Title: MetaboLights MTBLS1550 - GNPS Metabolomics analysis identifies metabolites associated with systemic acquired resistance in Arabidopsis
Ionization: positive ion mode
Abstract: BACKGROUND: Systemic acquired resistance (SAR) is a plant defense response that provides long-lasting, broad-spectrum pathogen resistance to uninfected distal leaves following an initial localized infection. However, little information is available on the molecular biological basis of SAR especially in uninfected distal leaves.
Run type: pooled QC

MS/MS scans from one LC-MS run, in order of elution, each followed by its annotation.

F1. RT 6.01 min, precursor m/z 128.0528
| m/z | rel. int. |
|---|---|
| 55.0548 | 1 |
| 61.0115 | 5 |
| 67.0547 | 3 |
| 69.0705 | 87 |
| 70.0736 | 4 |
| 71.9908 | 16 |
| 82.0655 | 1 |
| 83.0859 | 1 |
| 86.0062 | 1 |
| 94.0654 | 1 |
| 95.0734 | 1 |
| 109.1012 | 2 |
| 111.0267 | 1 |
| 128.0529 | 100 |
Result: Ion formula C6H10NS+; adduct and structure open. Class: Isothiocyanates. Possibly formed in the source. (p = 1.00).
Fragment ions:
- 128.0529 = precursor
- 71.9908 = C2H2NS+ (loss of C4H8)
- 69.0705 = C5H9+ (loss of CHNS)
- 61.0115 = C2H5S+ (loss of C4H5N)

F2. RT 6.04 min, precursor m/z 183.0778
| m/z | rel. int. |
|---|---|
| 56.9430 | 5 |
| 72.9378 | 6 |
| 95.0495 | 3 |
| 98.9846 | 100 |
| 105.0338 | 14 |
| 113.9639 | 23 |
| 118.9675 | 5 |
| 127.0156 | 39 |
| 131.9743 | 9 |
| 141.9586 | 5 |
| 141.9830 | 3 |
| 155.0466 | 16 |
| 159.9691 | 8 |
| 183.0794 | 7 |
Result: Best structure, with high confidence: Triethyl phosphate, CCOP(=O)(OCC)OCC (C6H15O4P, [M+H]+). Class: Organic phosphoric acids and derivatives. (p = 0.96).
Chance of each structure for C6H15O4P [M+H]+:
- Triethyl phosphate, CCOP(=O)(OCC)OCC (0.96)
- something else (0.04)
Fragment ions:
- 183.0794 = precursor
- 155.0466 = C4H12O4P+ (loss of C2H4)
- 127.0156 = C2H8O4P+ (loss of C4H8)
- 98.9846 = H4O4P+ (loss of C6H12)

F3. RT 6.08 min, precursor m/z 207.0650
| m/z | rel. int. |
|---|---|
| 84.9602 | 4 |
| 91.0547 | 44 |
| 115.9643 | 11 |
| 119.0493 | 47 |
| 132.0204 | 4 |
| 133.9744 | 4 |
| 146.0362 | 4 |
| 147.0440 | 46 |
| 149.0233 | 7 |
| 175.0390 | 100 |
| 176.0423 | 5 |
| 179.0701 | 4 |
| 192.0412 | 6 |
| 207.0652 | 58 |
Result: Ion formula C11H11O4+; adduct and structure open. Class: Cinnamic acids and derivatives. (p = 1.00).
Fragment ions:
- 207.0652 = precursor
- 179.0701 = C10H11O3+ (loss of CO)
- 175.0390 = C10H7O3+ (loss of CH4O)
- 149.0233 = C8H5O3+ (loss of C3H6O)
- 147.0440 = C9H7O2+ (loss of C2H4O2)
- 119.0493 = C8H7O+ (loss of C3H4O3)
- 91.0547 = C7H7+

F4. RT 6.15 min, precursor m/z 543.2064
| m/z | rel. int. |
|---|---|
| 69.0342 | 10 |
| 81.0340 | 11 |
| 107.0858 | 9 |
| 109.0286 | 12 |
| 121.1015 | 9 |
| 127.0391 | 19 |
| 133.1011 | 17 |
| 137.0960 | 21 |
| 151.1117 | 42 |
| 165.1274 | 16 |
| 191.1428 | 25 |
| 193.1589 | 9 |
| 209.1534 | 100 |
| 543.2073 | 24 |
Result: Ion C25H35O13+, likely [M+H]+ of C25H34O13; structure open. (p = 0.83).
Chance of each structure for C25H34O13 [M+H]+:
- CC1=CC(=O)CC(C)(C)C1C=CC(C)OC1OC(COC(=O)CC(=O)O)C(O)C(OC(=O)CC(=O)O)C1O (in silico) (0.11)
- something else (0.89)
Fragment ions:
- 543.2073 = precursor
- 209.1534 = C13H21O2+
- 193.1589 = C13H21O+
- 191.1428 = C13H19O+
- 165.1274 = C11H17O+
- 151.1117 = C10H15O+
- 137.0960 = C9H13O+
- 133.1011 = C10H13+
- 127.0391 = C6H7O3+
- 121.1015 = C9H13+
- 109.0286 = C6H5O2+
- 107.0858 = C8H11+
- 81.0340 = C5H5O+
- 69.0342 = C4H5O+

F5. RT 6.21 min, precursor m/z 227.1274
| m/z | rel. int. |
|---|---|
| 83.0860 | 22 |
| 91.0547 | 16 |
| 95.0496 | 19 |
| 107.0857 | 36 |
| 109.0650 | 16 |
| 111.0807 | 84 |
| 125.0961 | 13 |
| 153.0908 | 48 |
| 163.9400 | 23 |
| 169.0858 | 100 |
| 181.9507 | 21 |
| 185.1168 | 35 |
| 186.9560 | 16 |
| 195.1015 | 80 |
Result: Ion C12H19O4+, likely [M+H]+ of C12H18O4; structure open. Class: Keto acids and derivatives. (p = 0.94).
Fragment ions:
- 195.1015 = C11H15O3+ (loss of CH4O)
- 185.1168 = C10H17O3+ (loss of C2H2O)
- 169.0858 = C9H13O3+ (loss of C3H6O)
- 153.0908 = C9H13O2+ (loss of C3H6O2)
- 125.0961 = C8H13O+
- 111.0807 = C7H11O+
- 109.0650 = C7H9O+
- 107.0857 = C8H11+
- 95.0496 = C6H7O+
- 91.0547 = C7H7+
- 83.0860 = C6H11+

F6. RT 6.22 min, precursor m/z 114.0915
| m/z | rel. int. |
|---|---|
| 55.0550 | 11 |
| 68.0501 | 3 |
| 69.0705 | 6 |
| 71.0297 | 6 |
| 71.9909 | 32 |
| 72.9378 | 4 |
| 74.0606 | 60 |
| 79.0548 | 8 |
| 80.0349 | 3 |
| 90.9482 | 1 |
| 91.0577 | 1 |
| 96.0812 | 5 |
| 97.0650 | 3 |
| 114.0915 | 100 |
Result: Ion formula C6H12NO+; adduct and structure open. (p = 0.99).
Fragment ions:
- 114.0915 = precursor
- 97.0650 = C6H9O+ (loss of NH3)
- 96.0812 = C6H10N+ (loss of H2O)
- 79.0548 = C6H7+ (loss of H2O + NH3)
- 74.0606 = C3H8NO+ (loss of C3H4)
- 69.0705 = C5H9+ (loss of CH3NO)
- 68.0501 = C4H6N+ (loss of C2H6O)
- 55.0550 = C4H7+ (loss of C2H5NO)

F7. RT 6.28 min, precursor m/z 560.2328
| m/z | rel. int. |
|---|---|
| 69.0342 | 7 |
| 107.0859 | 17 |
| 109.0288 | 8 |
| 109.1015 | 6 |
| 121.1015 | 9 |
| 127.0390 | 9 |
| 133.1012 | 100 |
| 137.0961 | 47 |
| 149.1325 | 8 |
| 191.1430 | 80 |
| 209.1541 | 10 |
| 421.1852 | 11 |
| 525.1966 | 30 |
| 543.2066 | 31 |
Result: Ion C25H38NO13+, likely [M+NH4]+ of C25H34O13; structure open. (p = 0.95).
Chance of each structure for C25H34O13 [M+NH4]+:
- CC1=CC(=O)CC(C)(C)C1C=CC(C)OC1OC(COC(=O)CC(=O)O)C(O)C(OC(=O)CC(=O)O)C1O (in silico) (0.11)
- something else (0.89)
Fragment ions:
- 543.2066 = C25H35O13+ (loss of NH3)
- 525.1966 = C25H33O12+ (loss of H2O + NH3)
- 421.1852 = C22H29O8+
- 209.1541 = C13H21O2+
- 191.1430 = C13H19O+
- 149.1325 = C11H17+
- 137.0961 = C9H13O+
- 133.1012 = C10H13+
- 127.0390 = C6H7O3+
- 121.1015 = C9H13+
- 109.1015 = C8H13+
- 109.0288 = C6H5O2+
- 107.0859 = C8H11+
- 69.0342 = C4H5O+

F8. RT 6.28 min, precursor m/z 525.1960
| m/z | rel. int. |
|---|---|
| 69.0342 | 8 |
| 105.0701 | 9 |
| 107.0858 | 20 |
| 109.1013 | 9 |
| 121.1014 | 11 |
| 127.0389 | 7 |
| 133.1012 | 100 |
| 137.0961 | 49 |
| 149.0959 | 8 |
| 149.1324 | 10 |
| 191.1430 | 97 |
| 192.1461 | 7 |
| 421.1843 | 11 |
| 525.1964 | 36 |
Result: Tentative composition C25H33O12+. (p = 0.85).
Fragment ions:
- 525.1964 = precursor
- 191.1430 = C13H19O+
- 149.1324 = C11H17+
- 149.0959 = C10H13O+
- 137.0961 = C9H13O+
- 133.1012 = C10H13+
- 127.0389 = C6H7O3+
- 121.1014 = C9H13+
- 109.1013 = C8H13+
- 107.0858 = C8H11+
- 105.0701 = C8H9+
- 69.0342 = C4H5O+

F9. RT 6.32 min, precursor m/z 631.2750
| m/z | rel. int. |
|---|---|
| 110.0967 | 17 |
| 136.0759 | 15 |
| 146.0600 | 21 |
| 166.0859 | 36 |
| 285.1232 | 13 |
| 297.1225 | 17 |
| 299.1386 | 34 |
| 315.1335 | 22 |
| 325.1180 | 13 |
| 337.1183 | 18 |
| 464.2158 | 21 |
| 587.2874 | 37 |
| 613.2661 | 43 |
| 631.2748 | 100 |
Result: Ion C34H39N4O8+, likely [M+H]+ of C34H38N4O8; structure open. Class: Tetrapyrroles and derivatives. (p = 0.96).
Chance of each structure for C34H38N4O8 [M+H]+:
- Brassica napus non-fluorescent chlorophyll catabolite 3, C=CC1=C(C)C(Cc2[nH]c(C3c4[nH]c(Cc5[nH]c(C=O)c(C)c5CCO)c(C)c4C(=O)C3C(=O)O)c(CCC(=O)O)c2C)NC1=O (0.45)
- something else (0.55)
Fragment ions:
- 631.2748 = precursor
- 613.2661 = C34H37N4O7+ (loss of H2O)
- 587.2874 = C33H39N4O6+ (loss of CO2)
- 464.2158 = C23H32N2O8+•
- 337.1183 = C19H17N2O4+
- 325.1180 = C18H17N2O4+
- 299.1386 = C17H19N2O3+
- 285.1232 = C16H17N2O3+
- 166.0859 = C9H12NO2+
- 146.0600 = C9H8NO+
- 136.0759 = C8H10NO+
- 110.0967 = C7H12N+

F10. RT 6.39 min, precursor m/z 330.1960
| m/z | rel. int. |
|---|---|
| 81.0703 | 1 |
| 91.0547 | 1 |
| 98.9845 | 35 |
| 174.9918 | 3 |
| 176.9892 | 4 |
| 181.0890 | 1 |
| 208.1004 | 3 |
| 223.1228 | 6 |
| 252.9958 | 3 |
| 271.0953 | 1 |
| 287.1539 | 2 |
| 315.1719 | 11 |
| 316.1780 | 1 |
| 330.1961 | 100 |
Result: No annotation.

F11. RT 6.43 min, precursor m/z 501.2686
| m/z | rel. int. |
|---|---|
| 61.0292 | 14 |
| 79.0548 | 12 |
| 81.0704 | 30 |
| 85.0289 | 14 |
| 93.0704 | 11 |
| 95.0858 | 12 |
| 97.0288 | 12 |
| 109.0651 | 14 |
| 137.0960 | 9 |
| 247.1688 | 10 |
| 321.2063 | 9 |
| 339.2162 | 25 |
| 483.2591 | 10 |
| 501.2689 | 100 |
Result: Ion formula C25H41O10+; adduct and structure open. (p = 0.92).
Fragment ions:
- 501.2689 = precursor
- 483.2591 = C25H39O9+ (loss of H2O)
- 339.2162 = C19H31O5+
- 321.2063 = C19H29O4+
- 247.1688 = C16H23O2+
- 137.0960 = C9H13O+
- 109.0651 = C7H9O+
- 97.0288 = C5H5O2+
- 95.0858 = C7H11+
- 93.0704 = C7H9+
- 85.0289 = C4H5O2+
- 81.0704 = C6H9+
- 79.0548 = C6H7+
- 61.0292 = C2H5O2+

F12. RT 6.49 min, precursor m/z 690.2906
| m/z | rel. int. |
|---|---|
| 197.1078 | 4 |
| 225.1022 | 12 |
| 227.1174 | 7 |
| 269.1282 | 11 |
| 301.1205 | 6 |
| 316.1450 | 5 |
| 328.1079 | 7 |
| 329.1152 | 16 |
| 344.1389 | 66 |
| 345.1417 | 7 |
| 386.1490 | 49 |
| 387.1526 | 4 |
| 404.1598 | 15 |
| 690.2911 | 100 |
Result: Not annotated.

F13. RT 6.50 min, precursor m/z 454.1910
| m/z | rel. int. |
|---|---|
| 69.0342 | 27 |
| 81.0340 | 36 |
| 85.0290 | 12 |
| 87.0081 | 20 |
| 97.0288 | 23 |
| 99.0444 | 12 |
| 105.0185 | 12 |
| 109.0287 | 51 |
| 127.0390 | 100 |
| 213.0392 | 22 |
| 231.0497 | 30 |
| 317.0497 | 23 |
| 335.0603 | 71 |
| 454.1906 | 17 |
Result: Ion C18H32NO12+, likely [M+NH4]+ of C18H28O12; structure open. (p = 0.98).
Fragment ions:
- 454.1906 = precursor
- 231.0497 = C9H11O7+
- 213.0392 = C9H9O6+
- 127.0390 = C6H7O3+
- 109.0287 = C6H5O2+
- 105.0185 = C3H5O4+
- 99.0444 = C5H7O2+
- 97.0288 = C5H5O2+
- 87.0081 = C3H3O3+
- 85.0290 = C4H5O2+
- 81.0340 = C5H5O+
- 69.0342 = C4H5O+

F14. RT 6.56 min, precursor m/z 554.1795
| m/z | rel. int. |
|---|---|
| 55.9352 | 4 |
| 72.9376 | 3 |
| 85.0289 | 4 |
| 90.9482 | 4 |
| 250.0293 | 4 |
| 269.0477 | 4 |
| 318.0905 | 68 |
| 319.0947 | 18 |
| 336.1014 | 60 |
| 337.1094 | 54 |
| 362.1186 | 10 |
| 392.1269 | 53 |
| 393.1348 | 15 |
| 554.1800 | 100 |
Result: Unassigned.

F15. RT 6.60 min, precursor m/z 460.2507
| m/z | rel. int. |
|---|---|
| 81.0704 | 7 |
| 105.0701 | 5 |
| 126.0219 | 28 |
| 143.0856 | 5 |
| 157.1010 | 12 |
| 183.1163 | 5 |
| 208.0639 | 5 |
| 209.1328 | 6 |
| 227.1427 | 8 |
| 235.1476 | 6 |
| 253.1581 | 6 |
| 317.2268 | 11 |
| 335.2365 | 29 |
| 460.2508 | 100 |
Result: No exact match. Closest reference: (((7a,12b)-7,12-dihydroxy-24-oxocholan-24-yl)amino)ethanesulfonic acid, CC(CCC(=O)NCCS(=O)(=O)O)C1CCC2C3C(O)CC4CCCCC4(C)C3CC(O)C12C ([M+H-2H2O]+ 464.2829), shifted by -4.0313 (-H4). (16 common, 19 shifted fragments) Ion formula C26H38NO4S+. The scaffold is a hypothesis.
Fragment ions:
- 460.2508 = precursor
- 335.2365 = C24H31O+
- 317.2268 = C24H29+
- 209.1328 = C16H17+
- 208.0639 = C7H14NO4S+
- 183.1163 = C14H15+
- 157.1010 = C12H13+
- 143.0856 = C11H11+
- 126.0219 = C2H8NO3S+
- 105.0701 = C8H9+
- 81.0704 = C6H9+

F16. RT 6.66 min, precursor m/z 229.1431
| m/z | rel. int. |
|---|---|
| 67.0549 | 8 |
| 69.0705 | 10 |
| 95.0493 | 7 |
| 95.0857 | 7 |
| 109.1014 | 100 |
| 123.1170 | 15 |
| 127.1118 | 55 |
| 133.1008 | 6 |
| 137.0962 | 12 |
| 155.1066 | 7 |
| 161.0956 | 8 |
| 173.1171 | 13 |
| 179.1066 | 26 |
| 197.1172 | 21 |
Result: Ion C12H21O4+, likely [M+H]+ of C12H20O4; structure open. Class: Keto acids and derivatives. (p = 0.99).
Fragment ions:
- 197.1172 = C11H17O3+ (loss of CH4O)
- 179.1066 = C11H15O2+ (loss of CH6O2)
- 173.1171 = C9H17O3+ (loss of C3H4O)
- 161.0956 = C11H13O+ (loss of CH8O3)
- 155.1066 = C9H15O2+ (loss of C3H6O2)
- 137.0962 = C9H13O+ (loss of C3H8O3)
- 133.1008 = C10H13+ (loss of C2H8O4)
- 127.1118 = C8H15O+
- 123.1170 = C9H15+
- 109.1014 = C8H13+
- 95.0857 = C7H11+
- 95.0493 = C6H7O+
- 69.0705 = C5H9+
- 67.0549 = C5H7+

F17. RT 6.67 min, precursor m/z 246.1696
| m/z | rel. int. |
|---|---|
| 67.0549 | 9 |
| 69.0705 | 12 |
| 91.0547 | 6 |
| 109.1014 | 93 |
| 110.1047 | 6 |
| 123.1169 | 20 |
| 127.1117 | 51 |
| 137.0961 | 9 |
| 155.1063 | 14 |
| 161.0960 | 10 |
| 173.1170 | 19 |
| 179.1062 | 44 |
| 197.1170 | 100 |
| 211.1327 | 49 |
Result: Ion C12H24NO4+, likely [M+NH4]+ of C12H20O4; structure open. Class: Keto acids and derivatives. (p = 0.98).
Fragment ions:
- 211.1327 = C12H19O3+ (loss of H2O + NH3)
- 197.1170 = C11H17O3+ (loss of CH7NO)
- 179.1062 = C11H15O2+ (loss of CH9NO2)
- 173.1170 = C9H17O3+ (loss of C3H7NO)
- 161.0960 = C11H13O+ (loss of CH11NO3)
- 155.1063 = C9H15O2+ (loss of C3H9NO2)
- 137.0961 = C9H13O+
- 127.1117 = C8H15O+
- 123.1169 = C9H15+
- 109.1014 = C8H13+
- 91.0547 = C7H7+
- 69.0705 = C5H9+
- 67.0549 = C5H7+

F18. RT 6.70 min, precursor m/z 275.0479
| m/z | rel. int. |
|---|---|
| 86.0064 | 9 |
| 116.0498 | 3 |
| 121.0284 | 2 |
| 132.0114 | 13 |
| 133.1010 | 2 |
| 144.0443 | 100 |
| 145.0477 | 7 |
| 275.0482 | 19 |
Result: Ion C13H11N2O3S+, likely [M+H]+ of C13H10N2O3S; structure open. (p = 0.98).
Chance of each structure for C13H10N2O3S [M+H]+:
- Indolokine A4, O=C(C1=NC(C(=O)O)CS1)c1c[nH]c2ccccc12 (0.49)
- something else (0.51)
Fragment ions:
- 275.0482 = precursor
- 144.0443 = C9H6NO+
- 132.0114 = C4H6NO2S+
- 86.0064 = C3H4NS+

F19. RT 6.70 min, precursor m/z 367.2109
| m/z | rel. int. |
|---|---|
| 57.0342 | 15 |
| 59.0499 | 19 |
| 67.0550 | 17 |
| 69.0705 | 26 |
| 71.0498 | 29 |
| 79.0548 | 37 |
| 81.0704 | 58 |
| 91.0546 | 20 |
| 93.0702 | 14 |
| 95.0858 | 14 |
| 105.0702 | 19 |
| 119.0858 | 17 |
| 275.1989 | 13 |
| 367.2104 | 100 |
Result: Ion formula C20H31O6+; adduct and structure open. (p = 0.98).
Fragment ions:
- 367.2104 = precursor
- 119.0858 = C9H11+
- 105.0702 = C8H9+
- 95.0858 = C7H11+
- 93.0702 = C7H9+
- 91.0546 = C7H7+
- 81.0704 = C6H9+
- 79.0548 = C6H7+
- 71.0498 = C4H7O+
- 69.0705 = C5H9+
- 67.0550 = C5H7+
- 59.0499 = C3H7O+
- 57.0342 = C3H5O+

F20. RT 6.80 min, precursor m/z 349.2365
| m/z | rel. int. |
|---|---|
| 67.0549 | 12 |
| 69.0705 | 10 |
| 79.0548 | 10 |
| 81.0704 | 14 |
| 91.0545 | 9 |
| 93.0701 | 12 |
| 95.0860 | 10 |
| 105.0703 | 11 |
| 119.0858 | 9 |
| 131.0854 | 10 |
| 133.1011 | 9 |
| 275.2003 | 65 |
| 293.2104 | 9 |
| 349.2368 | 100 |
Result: Ion formula C21H33O4+; adduct and structure open. (p = 1.00).
Chance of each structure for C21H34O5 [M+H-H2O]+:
- CCC=CCC1C(=O)C=CC1CCCCCCCC(=O)OCC(O)CO (0.21)
- something else (0.79)
Fragment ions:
- 349.2368 = precursor
- 275.2003 = C18H27O2+ (loss of C3H6O2)
- 133.1011 = C10H13+
- 131.0854 = C10H11+
- 119.0858 = C9H11+
- 105.0703 = C8H9+
- 95.0860 = C7H11+
- 93.0701 = C7H9+
- 91.0545 = C7H7+
- 81.0704 = C6H9+
- 79.0548 = C6H7+
- 69.0705 = C5H9+
- 67.0549 = C5H7+

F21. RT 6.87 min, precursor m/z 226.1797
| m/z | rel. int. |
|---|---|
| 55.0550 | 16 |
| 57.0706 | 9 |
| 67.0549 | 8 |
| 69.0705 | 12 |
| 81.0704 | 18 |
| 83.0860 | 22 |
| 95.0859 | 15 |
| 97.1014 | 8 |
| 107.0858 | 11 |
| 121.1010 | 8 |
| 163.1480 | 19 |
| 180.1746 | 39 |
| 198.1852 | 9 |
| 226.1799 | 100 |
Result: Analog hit: FA 13:1;O2 | [M+H-H2O]+ | delta -0.9840 | +HN -O. 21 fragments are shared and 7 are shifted. That gives C13H24NO2+. Probably O replaced by NH (such as acid to amide); the site is not known. The link is tentative.
Fragment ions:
- 226.1799 = precursor
- 180.1746 = C12H22N+ (loss of CH2O2)
- 163.1480 = C12H19+ (loss of CH5NO2)
- 121.1010 = C9H13+
- 107.0858 = C8H11+
- 97.1014 = C7H13+
- 95.0859 = C7H11+
- 83.0860 = C6H11+
- 81.0704 = C6H9+
- 69.0705 = C5H9+
- 67.0549 = C5H7+
- 57.0706 = C4H9+
- 55.0550 = C4H7+

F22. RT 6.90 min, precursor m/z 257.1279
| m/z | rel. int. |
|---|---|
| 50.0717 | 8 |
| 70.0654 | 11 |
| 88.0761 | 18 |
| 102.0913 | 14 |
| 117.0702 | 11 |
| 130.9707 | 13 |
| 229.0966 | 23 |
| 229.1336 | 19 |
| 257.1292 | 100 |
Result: Ion formula C15H17N2O2+; adduct and structure open. (p = 0.95).
Fragment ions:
- 257.1292 = precursor
- 229.1336 = C14H17N2O+ (loss of CO)
- 229.0966 = C13H13N2O2+ (loss of C2H4)
- 117.0702 = C9H9+
- 102.0913 = C5H12NO+
- 88.0761 = C4H10NO+
- 70.0654 = C4H8N+

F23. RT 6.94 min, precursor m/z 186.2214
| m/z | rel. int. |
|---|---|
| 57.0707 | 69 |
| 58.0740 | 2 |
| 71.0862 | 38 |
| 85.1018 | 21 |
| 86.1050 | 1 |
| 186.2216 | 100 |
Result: Ion formula C12H28N+; adduct and structure open. Class: Organonitrogen compounds. (p = 1.00).
Fragment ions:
- 186.2216 = precursor
- 85.1018 = C6H13+
- 71.0862 = C5H11+
- 57.0707 = C4H9+

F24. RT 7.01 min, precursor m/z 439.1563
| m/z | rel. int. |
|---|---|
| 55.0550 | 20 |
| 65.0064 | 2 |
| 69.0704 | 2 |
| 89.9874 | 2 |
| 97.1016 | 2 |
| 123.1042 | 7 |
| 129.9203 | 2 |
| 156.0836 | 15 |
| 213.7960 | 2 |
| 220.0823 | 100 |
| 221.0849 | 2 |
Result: Not annotated.

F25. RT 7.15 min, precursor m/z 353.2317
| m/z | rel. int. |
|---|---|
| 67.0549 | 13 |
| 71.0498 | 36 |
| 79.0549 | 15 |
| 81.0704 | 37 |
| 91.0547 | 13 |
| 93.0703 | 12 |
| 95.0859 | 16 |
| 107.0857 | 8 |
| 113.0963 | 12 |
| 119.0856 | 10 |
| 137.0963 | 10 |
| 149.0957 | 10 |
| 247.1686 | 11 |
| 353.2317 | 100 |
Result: Level 3: related to FA 20:3;O2, with +O -H2 (+13.9793 Da). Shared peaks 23, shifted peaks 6. So [M+H]+ of C20H32O5. The formula is firmer than the structure.
Fragment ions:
- 353.2317 = precursor
- 149.0957 = C10H13O+
- 137.0963 = C9H13O+
- 119.0856 = C9H11+
- 107.0857 = C8H11+
- 95.0859 = C7H11+
- 93.0703 = C7H9+
- 91.0547 = C7H7+
- 81.0704 = C6H9+
- 79.0549 = C6H7+
- 71.0498 = C4H7O+
- 67.0549 = C5H7+

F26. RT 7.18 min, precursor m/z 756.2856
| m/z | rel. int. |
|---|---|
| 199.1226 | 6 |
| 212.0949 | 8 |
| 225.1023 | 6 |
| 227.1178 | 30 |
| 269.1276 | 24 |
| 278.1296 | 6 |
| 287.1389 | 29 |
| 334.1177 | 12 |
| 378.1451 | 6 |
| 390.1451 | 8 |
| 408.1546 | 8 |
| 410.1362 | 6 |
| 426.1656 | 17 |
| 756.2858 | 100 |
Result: Unknown.

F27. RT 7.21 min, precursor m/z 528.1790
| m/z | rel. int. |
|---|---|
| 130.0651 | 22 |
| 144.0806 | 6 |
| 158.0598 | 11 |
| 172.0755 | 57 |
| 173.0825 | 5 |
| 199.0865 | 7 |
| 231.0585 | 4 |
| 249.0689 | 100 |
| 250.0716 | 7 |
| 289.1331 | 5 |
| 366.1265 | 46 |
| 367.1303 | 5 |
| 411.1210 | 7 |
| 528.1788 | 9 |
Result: Ion C26H30N3O7S+, likely [M+H]+ of C26H29N3O7S; structure open. (p = 0.96).
Fragment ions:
- 528.1788 = precursor
- 366.1265 = C25H18O3+•
- 289.1331 = C19H17N2O+
- 249.0689 = C12H13N2O2S+
- 231.0585 = C12H11N2OS+
- 199.0865 = C12H11N2O+
- 172.0755 = C11H10NO+
- 158.0598 = C10H8NO+
- 144.0806 = C10H10N+
- 130.0651 = C9H8N+

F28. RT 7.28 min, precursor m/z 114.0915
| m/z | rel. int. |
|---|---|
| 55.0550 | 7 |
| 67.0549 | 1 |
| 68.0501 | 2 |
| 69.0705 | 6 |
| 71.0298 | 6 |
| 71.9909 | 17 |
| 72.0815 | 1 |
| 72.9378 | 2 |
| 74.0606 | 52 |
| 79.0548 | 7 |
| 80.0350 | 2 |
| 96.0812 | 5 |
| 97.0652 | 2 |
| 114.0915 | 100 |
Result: Ion formula C6H12NO+; adduct and structure open. (p = 0.99).
Fragment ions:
- 114.0915 = precursor
- 97.0652 = C6H9O+ (loss of NH3)
- 96.0812 = C6H10N+ (loss of H2O)
- 79.0548 = C6H7+ (loss of H2O + NH3)
- 74.0606 = C3H8NO+ (loss of C3H4)
- 69.0705 = C5H9+ (loss of CH3NO)
- 68.0501 = C4H6N+ (loss of C2H6O)
- 55.0550 = C4H7+ (loss of C2H5NO)

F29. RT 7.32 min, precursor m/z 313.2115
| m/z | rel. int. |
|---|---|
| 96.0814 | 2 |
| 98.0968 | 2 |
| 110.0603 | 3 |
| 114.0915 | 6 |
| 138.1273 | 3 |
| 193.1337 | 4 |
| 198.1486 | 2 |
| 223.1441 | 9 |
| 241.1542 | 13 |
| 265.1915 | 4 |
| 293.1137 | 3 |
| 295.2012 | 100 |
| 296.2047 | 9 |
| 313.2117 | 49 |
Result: Ion C16H29N2O4+, likely [M+H]+ of C16H28N2O4; structure open. (p = 0.93).
Fragment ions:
- 313.2117 = precursor
- 295.2012 = C16H27N2O3+ (loss of H2O)
- 241.1542 = C12H21N2O3+ (loss of C4H8O)
- 223.1441 = C12H19N2O2+ (loss of C4H10O2)
- 193.1337 = C11H17N2O+
- 114.0915 = C6H12NO+

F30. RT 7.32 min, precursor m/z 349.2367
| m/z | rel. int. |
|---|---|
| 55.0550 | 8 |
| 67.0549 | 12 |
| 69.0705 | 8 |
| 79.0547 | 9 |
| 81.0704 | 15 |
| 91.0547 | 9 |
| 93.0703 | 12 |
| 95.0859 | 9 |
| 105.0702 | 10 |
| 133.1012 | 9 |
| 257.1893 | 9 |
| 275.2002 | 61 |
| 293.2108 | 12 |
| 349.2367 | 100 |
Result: Ion formula C21H33O4+; adduct and structure open. (p = 1.00).
Chance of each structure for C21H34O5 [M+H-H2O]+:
- CCC=CCC1C(=O)C=CC1CCCCCCCC(=O)OCC(O)CO (0.21)
- something else (0.79)
Fragment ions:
- 349.2367 = precursor
- 293.2108 = C18H29O3+ (loss of C3H4O)
- 275.2002 = C18H27O2+ (loss of C3H6O2)
- 133.1012 = C10H13+
- 105.0702 = C8H9+
- 95.0859 = C7H11+
- 93.0703 = C7H9+
- 91.0547 = C7H7+
- 81.0704 = C6H9+
- 79.0547 = C6H7+
- 69.0705 = C5H9+
- 67.0549 = C5H7+
- 55.0550 = C4H7+

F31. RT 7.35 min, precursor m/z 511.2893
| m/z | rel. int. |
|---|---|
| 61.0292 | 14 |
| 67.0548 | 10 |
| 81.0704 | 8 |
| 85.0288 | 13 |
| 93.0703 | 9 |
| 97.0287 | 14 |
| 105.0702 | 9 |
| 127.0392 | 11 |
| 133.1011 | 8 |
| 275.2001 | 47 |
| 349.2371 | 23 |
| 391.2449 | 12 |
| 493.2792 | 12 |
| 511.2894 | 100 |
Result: Ion formula C27H43O9+; adduct and structure open. (p = 0.96).
Chance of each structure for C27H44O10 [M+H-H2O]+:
- CCC=CCC1C(=O)C=CC1CCCCCCCC(=O)OCC(O)COC1OC(CO)C(O)C(O)C1O (0.26)
- something else (0.74)
Fragment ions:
- 511.2894 = precursor
- 493.2792 = C27H41O8+ (loss of H2O)
- 349.2371 = C21H33O4+
- 275.2001 = C18H27O2+
- 133.1011 = C10H13+
- 127.0392 = C6H7O3+
- 105.0702 = C8H9+
- 97.0287 = C5H5O2+
- 93.0703 = C7H9+
- 85.0288 = C4H5O2+
- 81.0704 = C6H9+
- 67.0548 = C5H7+
- 61.0292 = C2H5O2+

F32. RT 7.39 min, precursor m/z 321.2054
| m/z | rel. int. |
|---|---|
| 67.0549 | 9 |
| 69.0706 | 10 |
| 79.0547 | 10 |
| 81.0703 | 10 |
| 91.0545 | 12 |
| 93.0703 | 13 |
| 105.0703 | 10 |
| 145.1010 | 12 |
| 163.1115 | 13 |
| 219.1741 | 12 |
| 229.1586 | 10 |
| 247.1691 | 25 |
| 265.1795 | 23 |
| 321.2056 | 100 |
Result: Ion formula C19H29O4+; adduct and structure open. (p = 0.99).
Fragment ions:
- 321.2056 = precursor
- 265.1795 = C16H25O3+ (loss of C3H4O)
- 247.1691 = C16H23O2+ (loss of C3H6O2)
- 229.1586 = C16H21O+ (loss of C3H8O3)
- 219.1741 = C15H23O+
- 163.1115 = C11H15O+
- 145.1010 = C11H13+
- 105.0703 = C8H9+
- 93.0703 = C7H9+
- 91.0545 = C7H7+
- 81.0703 = C6H9+
- 79.0547 = C6H7+
- 69.0706 = C5H9+
- 67.0549 = C5H7+

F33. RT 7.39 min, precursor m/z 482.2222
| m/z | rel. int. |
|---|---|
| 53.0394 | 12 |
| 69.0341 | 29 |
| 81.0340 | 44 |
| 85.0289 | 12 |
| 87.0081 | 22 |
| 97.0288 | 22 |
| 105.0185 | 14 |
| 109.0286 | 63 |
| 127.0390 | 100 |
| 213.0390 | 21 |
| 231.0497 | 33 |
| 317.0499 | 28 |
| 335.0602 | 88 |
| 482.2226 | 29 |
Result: Ion C20H36NO12+, likely [M+NH4]+ of C20H32O12; structure open. (p = 0.99).
Fragment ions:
- 482.2226 = precursor
- 231.0497 = C9H11O7+
- 213.0390 = C9H9O6+
- 127.0390 = C6H7O3+
- 109.0286 = C6H5O2+
- 105.0185 = C3H5O4+
- 97.0288 = C5H5O2+
- 87.0081 = C3H3O3+
- 85.0289 = C4H5O2+
- 81.0340 = C5H5O+
- 69.0341 = C4H5O+
- 53.0394 = C4H5+
